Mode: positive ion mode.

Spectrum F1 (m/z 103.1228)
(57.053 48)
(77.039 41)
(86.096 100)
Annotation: C5H15N2+; most likely C5H14N2 as [M+H]+. No structure assigned. Likely class: Organonitrogen compounds. tR 17.1 min. Energy setting: 50.
Peak assignments: 86.096 C5H12N+ (loss of NH3)
Structure candidates for C5H14N2 [M+H]+, most likely first: Cadaverine, NCCCCCN: 0.30; Dimethylaminopropylamine, CN(C)CCCN: 0.04; N-Isopropylethylenediamine, CC(C)NCCN: 0.03; something else: 0.63

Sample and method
Species: Escherichia coli
Acquired on: Thermo Orbitrap Exploris 240
Sample: time: 0 h; strain: clinical isolate; material: culture supernatant; dose: 4x MIC
Data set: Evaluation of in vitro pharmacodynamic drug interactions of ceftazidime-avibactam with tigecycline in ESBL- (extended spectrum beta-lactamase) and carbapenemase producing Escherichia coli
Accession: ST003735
